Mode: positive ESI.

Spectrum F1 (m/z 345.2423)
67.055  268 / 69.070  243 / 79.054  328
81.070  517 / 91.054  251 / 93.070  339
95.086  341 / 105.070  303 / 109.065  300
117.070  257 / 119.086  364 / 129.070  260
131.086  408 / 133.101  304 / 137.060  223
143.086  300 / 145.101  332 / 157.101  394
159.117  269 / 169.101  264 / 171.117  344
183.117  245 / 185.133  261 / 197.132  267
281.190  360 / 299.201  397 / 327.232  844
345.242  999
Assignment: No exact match. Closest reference: FA 20:5;O ([M+H-H2O]+ 301.2162), shifted by +44.0262 (+C2H4O). Ion formula C22H33O3+. The scaffold is a hypothesis. RT 5.1 min.

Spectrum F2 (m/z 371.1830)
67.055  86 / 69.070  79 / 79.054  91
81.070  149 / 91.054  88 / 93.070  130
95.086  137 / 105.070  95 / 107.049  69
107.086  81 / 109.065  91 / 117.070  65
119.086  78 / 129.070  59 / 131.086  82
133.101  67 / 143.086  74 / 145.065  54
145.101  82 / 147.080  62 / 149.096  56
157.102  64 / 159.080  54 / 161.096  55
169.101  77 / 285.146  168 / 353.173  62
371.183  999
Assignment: Composition C20H28NaO5+; not identified further. This ion alone may not settle the call. RT 5.1 min.

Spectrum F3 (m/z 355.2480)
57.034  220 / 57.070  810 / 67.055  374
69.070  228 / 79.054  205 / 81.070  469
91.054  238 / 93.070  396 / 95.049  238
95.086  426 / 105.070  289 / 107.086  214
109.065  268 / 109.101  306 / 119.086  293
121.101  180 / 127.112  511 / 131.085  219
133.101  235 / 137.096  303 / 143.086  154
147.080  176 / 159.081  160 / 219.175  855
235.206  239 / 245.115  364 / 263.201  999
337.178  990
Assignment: Composition C20H35O5+; not identified further. RT 5.1 min.

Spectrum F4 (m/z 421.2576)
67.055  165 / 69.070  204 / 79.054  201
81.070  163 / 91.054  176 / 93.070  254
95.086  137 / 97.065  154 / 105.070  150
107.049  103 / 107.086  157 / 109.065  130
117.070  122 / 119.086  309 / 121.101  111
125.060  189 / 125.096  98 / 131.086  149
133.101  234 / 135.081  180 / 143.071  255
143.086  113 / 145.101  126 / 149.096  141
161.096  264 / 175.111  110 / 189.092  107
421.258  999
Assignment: Composition C24H37O6+; not identified further. RT 5.2 min.

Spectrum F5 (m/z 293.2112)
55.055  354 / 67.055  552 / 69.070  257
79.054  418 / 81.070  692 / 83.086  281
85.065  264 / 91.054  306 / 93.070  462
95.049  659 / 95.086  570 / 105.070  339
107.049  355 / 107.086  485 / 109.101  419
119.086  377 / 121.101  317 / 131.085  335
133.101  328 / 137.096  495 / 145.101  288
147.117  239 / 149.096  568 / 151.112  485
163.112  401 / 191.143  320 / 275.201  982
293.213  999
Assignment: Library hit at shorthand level: FA 18:3;O2 | C18H30O4 | [M+H-H2O]+. The places of the oxygens and of any double bond are not determined. Class: fatty acid. RT 5.2 min.

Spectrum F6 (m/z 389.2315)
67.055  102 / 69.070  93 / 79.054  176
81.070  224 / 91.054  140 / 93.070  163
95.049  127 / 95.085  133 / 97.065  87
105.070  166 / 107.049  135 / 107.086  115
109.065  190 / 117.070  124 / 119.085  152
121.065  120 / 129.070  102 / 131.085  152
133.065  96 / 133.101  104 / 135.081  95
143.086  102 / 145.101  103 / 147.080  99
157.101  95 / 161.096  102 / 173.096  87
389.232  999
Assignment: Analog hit: Canrenoic acid | CC12CCC(=O)C=C1C=CC1C2CCC2(C)C1CCC2(O)CCC(=O)O | [M+H]+ | delta +30.0106 | +CH2O. That gives C23H32O5 ([M+H]+). The link is tentative. RT 5.3 min.

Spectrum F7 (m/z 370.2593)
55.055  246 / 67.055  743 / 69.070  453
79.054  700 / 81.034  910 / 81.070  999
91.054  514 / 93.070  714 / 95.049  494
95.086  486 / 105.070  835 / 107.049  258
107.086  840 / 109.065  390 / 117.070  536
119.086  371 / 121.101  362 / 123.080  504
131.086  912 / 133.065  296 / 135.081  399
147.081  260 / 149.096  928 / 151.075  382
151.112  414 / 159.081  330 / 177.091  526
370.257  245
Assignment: Composition C20H36NO5+; not identified further. RT 5.3 min.

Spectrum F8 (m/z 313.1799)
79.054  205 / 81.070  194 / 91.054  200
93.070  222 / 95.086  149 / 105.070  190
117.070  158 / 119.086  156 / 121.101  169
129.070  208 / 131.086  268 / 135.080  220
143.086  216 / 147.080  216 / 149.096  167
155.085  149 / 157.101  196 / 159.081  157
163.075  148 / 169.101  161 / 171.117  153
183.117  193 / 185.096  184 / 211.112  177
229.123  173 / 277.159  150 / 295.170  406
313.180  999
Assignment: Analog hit: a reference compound | CCCCC=CC=CC1=C(C=CCCCCC(=O)O)CCC1=O | [M+H]+ | delta -4.0313 | -H4. So [M+H]+ of C20H24O3. Treat the relationship as a lead only. RT 5.3 min.

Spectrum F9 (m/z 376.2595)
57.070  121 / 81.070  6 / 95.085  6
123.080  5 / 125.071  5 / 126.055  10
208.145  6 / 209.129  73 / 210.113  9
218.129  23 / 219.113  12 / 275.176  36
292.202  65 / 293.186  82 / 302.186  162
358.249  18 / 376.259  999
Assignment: Composition C21H34N3O3+; not identified further. Likely class: Benzene and substituted derivatives. RT 5.3 min.

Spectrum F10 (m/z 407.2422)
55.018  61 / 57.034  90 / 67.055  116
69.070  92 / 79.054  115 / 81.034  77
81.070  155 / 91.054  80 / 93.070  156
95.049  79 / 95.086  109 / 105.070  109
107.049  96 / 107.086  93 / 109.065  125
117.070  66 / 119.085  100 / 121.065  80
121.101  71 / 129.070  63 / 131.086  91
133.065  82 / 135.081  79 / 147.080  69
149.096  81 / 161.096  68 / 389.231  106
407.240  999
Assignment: Unassigned. RT 5.4 min.

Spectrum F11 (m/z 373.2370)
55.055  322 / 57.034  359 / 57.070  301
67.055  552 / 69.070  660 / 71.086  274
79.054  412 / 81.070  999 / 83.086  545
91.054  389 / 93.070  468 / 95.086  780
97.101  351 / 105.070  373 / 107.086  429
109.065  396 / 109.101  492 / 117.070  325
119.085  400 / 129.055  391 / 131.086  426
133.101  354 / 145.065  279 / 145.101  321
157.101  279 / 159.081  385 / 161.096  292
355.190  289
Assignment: Composition C23H33O4+; not identified further. RT 5.4 min.

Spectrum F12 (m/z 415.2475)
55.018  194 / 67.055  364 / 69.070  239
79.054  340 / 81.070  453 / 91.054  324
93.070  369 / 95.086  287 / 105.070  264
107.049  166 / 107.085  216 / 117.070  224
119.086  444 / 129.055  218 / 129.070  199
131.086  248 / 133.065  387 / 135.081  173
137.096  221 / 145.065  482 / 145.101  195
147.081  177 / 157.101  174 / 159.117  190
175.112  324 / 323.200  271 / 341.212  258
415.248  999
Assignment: Composition C25H35O5+; not identified further. RT 5.5 min.

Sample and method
Source given for the study: environmental samples
MS platform: Q Exactive
Run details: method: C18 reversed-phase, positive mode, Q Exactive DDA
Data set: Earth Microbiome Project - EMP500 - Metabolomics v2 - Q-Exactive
